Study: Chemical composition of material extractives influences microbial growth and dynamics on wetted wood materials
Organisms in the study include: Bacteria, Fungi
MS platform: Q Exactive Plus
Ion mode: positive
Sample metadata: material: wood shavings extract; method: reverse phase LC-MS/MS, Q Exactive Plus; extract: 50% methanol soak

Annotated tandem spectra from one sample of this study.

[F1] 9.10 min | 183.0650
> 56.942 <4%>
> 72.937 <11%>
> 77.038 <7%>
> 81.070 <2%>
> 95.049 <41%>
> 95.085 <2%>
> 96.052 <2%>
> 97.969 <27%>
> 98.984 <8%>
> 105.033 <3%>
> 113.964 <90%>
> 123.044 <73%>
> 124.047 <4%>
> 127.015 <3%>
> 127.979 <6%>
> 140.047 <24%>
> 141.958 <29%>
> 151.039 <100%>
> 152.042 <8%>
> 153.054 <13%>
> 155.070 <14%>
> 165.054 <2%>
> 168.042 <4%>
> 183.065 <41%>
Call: Likely formula C9H10O4 ([M+H]+, ion C9H11O4+).
Peaks:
77.038: C6H5+ loss of C3H6O4
95.049: C6H7O+ loss of C3H4O3
123.044: C7H7O2+ loss of C2H4O2
151.039: C8H7O3+ loss of CH4O
153.054: C8H9O3+ loss of CH2O
155.070: C8H11O3+ loss of CO
183.065: C9H11O4+ (precursor)
Ranked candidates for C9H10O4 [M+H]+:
Syringaldehyde, COc1cc(C=O)cc(OC)c1O 0.31
something else 0.69

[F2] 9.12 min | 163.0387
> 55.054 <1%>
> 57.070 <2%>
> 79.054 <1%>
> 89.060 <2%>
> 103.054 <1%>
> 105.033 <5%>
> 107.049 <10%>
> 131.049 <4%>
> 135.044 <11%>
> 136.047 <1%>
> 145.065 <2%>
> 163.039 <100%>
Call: Composition C9H7O3+; not identified further.
Peaks:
79.054: C6H7+ loss of C3O3
105.033: C7H5O+ loss of C2H2O2
107.049: C7H7O+ loss of C2O2
135.044: C8H7O2+ loss of CO
163.039: C9H7O3+ (precursor)

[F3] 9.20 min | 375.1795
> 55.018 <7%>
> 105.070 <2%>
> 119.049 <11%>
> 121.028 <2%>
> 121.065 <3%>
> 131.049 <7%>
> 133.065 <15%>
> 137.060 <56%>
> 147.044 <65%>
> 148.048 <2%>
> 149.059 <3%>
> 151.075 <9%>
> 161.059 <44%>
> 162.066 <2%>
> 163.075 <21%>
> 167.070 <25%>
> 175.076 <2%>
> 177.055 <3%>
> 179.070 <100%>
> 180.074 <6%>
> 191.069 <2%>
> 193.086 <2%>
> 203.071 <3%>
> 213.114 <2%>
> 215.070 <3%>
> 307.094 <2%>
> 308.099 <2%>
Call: Composition C21H27O6+; not identified further.
Peaks:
55.018: C3H3O+
119.049: C8H7O+
131.049: C9H7O+
133.065: C9H9O+
137.060: C8H9O2+
147.044: C9H7O2+
151.075: C9H11O2+
161.059: C10H9O2+
163.075: C10H11O2+
167.070: C9H11O3+
179.070: C10H11O3+ loss of C11H16O3

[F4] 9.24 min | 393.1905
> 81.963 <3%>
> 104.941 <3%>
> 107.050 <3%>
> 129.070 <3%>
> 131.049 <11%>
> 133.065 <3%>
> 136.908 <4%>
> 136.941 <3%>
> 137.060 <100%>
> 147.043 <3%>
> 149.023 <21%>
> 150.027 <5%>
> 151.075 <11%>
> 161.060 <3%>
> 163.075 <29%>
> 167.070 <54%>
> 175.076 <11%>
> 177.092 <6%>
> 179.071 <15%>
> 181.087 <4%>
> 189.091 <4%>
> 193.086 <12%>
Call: Likely formula C21H28O7 ([M+H]+, ion C21H29O7+). Likely class: Dibenzylbutane lignans.
Peaks:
131.049: C9H7O+
137.060: C8H9O2+
149.023: C8H5O3+
151.075: C9H11O2+
163.075: C10H11O2+
167.070: C9H11O3+
175.076: C11H11O2+
177.092: C11H13O2+
179.071: C10H11O3+
181.087: C10H13O3+
189.091: C12H13O2+
193.086: C11H13O3+
Ranked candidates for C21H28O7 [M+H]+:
COc1cc(CC(CO)C(CO)Cc2cc(OC)c(O)c(OC)c2)ccc1O 0.44
something else 0.56

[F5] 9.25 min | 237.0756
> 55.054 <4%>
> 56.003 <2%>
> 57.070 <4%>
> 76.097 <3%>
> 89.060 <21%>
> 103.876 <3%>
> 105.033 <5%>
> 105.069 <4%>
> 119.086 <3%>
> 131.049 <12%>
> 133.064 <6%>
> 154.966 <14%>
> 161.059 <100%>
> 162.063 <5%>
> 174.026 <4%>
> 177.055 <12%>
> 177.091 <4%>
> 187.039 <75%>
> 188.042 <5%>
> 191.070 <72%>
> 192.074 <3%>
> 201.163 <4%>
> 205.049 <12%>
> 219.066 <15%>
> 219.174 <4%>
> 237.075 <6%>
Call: Likely formula C12H12O5 ([M+H]+, ion C12H13O5+).
Peaks:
57.070: C4H9+ loss of C8H4O5
89.060: C4H9O2+ loss of C8H4O3
105.033: C7H5O+ loss of C5H8O4
105.069: C8H9+ loss of C4H4O5
131.049: C9H7O+ loss of C3H6O4
133.064: C9H9O+ loss of C3H4O4
161.059: C10H9O2+ loss of C2H4O3
177.055: C10H9O3+ loss of C2H4O2
187.039: C11H7O3+ loss of CH6O2
191.070: C11H11O3+ loss of CH2O2
205.049: C11H9O4+ loss of CH4O
219.066: C12H11O4+ loss of H2O
237.075: C12H13O5+ (precursor)
Ranked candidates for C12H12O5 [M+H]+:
3-methoxy-2-methoxycarbonyl-3-phenylprop-2-enoic acid, COC(=O)C(C(=O)O)=C(OC)c1ccccc1 0.06
COC(=O)c1ccc(O)c2c1CC(C)OC2=O 0.04
something else 0.90

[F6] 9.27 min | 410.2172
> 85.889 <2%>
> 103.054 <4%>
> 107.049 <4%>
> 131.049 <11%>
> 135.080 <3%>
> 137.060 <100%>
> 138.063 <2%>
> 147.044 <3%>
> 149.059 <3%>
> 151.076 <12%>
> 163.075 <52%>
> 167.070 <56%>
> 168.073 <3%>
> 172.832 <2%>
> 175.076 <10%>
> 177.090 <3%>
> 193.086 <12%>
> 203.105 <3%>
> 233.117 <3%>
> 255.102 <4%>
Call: Likely formula C21H28O7 ([M+NH4]+, ion C21H32NO7+). Likely class: Dibenzylbutane lignans.
Peaks:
131.049: C9H7O+
137.060: C8H9O2+
151.076: C9H11O2+
163.075: C10H11O2+
167.070: C9H11O3+
175.076: C11H11O2+
193.086: C11H13O3+
Ranked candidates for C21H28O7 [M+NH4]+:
COc1cc(CC(CO)C(CO)Cc2cc(OC)c(O)c(OC)c2)ccc1O 0.43
something else 0.57

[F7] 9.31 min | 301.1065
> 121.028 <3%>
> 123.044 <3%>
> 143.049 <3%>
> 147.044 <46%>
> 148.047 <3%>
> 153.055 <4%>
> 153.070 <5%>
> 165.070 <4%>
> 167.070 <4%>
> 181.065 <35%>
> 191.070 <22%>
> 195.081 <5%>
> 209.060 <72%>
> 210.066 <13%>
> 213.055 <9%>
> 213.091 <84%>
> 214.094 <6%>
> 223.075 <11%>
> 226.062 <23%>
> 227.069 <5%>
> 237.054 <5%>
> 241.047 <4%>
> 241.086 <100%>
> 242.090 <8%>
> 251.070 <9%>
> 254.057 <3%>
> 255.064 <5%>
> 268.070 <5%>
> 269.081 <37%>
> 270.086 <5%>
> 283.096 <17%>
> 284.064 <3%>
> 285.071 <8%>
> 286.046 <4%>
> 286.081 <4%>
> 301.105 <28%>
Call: Composition C17H17O5+; not identified further.
Peaks:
147.044: C9H7O2+ loss of C8H10O3
153.055: C8H9O3+ loss of C9H8O2
153.070: C12H9+ loss of C5H8O5
181.065: C13H9O+ loss of C4H8O4
191.070: C11H11O3+ loss of C6H6O2
195.081: C14H11O+ loss of C3H6O4
209.060: C14H9O2+ loss of C3H8O3
213.055: C13H9O3+ loss of C4H8O2
213.091: C14H13O2+ loss of C3H4O3
223.075: C15H11O2+ loss of C2H6O3
227.069: C14H11O3+ loss of C3H6O2
237.054: C15H9O3+ loss of C2H8O2
241.047: C14H9O4+ loss of C3H8O
241.086: C15H13O3+ loss of C2H4O2
251.070: C16H11O3+ loss of CH6O2
255.064: C15H11O4+ loss of C2H6O
269.081: C16H13O4+ loss of CH4O
283.096: C17H15O4+ loss of H2O
301.105: C17H17O5+ (precursor)

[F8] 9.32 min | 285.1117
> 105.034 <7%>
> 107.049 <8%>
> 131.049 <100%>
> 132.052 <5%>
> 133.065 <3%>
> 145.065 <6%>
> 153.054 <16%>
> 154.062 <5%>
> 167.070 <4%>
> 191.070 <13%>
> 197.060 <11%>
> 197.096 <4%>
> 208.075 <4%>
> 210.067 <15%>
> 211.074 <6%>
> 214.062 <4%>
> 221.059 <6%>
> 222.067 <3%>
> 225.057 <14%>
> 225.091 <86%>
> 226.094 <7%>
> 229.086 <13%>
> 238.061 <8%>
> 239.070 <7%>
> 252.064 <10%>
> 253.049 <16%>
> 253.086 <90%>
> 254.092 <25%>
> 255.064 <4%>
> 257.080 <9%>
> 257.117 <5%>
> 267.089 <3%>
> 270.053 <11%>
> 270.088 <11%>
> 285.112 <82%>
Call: Composition C17H17O4+; not identified further.
Peaks:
105.034: C7H5O+ loss of C10H12O3
107.049: C7H7O+ loss of C10H10O3
131.049: C9H7O+ loss of C8H10O3
145.065: C10H9O+ loss of C7H8O3
153.054: C8H9O3+ loss of C9H8O
191.070: C11H11O3+ loss of C6H6O
197.060: C13H9O2+ loss of C4H8O2
211.074: C14H11O2+ loss of C3H6O2
221.059: C15H9O2+ loss of C2H8O2
225.057: C14H9O3+ loss of C3H8O
225.091: C15H13O2+ loss of C2H4O2
229.086: C14H13O3+ loss of C3H4O
239.070: C15H11O3+ loss of C2H6O
253.086: C16H13O3+ loss of CH4O
255.064: C15H11O4+ loss of C2H6
257.080: C15H13O4+ loss of C2H4
257.117: C16H17O3+ loss of CO
285.112: C17H17O4+ (precursor)

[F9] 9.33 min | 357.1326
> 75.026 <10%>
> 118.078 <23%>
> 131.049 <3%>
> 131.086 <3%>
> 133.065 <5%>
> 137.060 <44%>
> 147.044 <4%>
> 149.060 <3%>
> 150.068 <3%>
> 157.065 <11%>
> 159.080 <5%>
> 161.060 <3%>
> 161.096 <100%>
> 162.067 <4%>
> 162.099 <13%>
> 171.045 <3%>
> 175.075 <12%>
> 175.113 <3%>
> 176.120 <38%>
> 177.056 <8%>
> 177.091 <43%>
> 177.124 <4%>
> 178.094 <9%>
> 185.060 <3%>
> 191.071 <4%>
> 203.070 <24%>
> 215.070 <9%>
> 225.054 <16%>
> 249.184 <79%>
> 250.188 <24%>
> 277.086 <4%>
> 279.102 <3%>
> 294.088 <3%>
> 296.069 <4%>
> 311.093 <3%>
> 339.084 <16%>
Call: Composition C20H21O6+; not identified further.
Peaks:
133.065: C9H9O+
137.060: C8H9O2+
147.044: C9H7O2+
157.065: C11H9O+
159.080: C11H11O+ loss of C9H10O5
161.096: C11H13O+ loss of C9H8O5
175.075: C11H11O2+ loss of C9H10O4
177.056: C10H9O3+ loss of C10H12O3
177.091: C11H13O2+ loss of C9H8O4
191.071: C11H11O3+ loss of C9H10O3
203.070: C12H11O3+ loss of C8H10O3
215.070: C13H11O3+ loss of C7H10O3
225.054: C14H9O3+ loss of C6H12O3
Ranked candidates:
Pluviatilol, COc1cc(C2OCC3C(c4ccc5c(c4)OCO5)OCC23)ccc1O as [M+H]+ 0.08
6-hydroxypinoresinol, COc1cc(C2OCC3C2COC3(O)c2ccc(O)c(OC)c2)ccc1O as [M+H-H2O]+ 0.04
Balanophonin, COc1cc(C2Oc3c(OC)cc(C=CC=O)cc3C2CO)ccc1O as [M+H]+ 0.04
something else 0.84

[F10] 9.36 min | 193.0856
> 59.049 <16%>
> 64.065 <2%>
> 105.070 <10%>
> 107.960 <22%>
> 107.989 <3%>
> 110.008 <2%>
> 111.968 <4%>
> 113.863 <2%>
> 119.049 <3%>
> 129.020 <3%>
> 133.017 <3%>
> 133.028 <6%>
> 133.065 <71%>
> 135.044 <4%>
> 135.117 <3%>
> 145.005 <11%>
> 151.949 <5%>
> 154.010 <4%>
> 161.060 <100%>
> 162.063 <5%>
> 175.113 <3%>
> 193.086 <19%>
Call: Composition C11H13O3+; not identified further. Likely class: Phenols.
Peaks:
59.049: C3H7O+ loss of C8H6O2
105.070: C8H9+ loss of C3H4O3
133.028: C8H5O2+ loss of C3H8O
133.065: C9H9O+ loss of C2H4O2
161.060: C10H9O2+ loss of CH4O
193.086: C11H13O3+ (precursor)

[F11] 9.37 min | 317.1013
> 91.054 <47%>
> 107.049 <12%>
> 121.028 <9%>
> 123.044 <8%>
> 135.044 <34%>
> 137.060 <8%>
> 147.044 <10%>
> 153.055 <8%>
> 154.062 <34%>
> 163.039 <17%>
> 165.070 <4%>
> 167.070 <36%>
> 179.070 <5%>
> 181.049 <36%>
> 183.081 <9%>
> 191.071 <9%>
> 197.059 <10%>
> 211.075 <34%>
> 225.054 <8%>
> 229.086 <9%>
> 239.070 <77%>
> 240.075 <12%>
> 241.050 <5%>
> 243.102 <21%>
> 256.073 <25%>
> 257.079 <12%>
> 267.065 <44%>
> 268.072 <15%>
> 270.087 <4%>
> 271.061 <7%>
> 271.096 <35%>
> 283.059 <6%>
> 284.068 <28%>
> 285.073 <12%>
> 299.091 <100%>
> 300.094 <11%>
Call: Likely formula C17H16O6 ([M+H]+, ion C17H17O6+).
Peaks:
91.054: C7H7+
107.049: C7H7O+
121.028: C7H5O2+ loss of C10H12O4
123.044: C7H7O2+ loss of C10H10O4
135.044: C8H7O2+ loss of C9H10O4
137.060: C8H9O2+ loss of C9H8O4
147.044: C9H7O2+ loss of C8H10O4
153.055: C8H9O3+ loss of C9H8O3
163.039: C9H7O3+ loss of C8H10O3
165.070: C13H9+ loss of C4H8O6
167.070: C9H11O3+ loss of C8H6O3
179.070: C10H11O3+ loss of C7H6O3
181.049: C9H9O4+ loss of C8H8O2
183.081: C13H11O+ loss of C4H6O5
191.071: C11H11O3+ loss of C6H6O3
197.059: C13H9O2+ loss of C4H8O4
211.075: C14H11O2+ loss of C3H6O4
225.054: C14H9O3+ loss of C3H8O3
229.086: C14H13O3+ loss of C3H4O3
239.070: C15H11O3+ loss of C2H6O3
241.050: C14H9O4+ loss of C3H8O2
243.102: C15H15O3+ loss of C2H2O3
267.065: C16H11O4+ loss of CH6O2
271.061: C15H11O5+ loss of C2H6O
271.096: C16H15O4+ loss of CH2O2
283.059: C16H11O5+ loss of CH6O
299.091: C17H15O5+ loss of H2O

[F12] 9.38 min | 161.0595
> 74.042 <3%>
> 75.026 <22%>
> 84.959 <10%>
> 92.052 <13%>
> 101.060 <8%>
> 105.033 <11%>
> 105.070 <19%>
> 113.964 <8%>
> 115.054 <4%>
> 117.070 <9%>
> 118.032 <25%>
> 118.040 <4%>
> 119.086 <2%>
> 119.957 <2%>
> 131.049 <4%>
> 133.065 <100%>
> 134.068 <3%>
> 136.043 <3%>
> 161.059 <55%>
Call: Composition C10H9O2+; not identified further.
Peaks:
105.033: C7H5O+ loss of C3H4O
105.070: C8H9+ loss of C2O2
115.054: C9H7+ loss of CH2O2
117.070: C9H9+ loss of CO2
133.065: C9H9O+ loss of CO
161.059: C10H9O2+ (precursor)
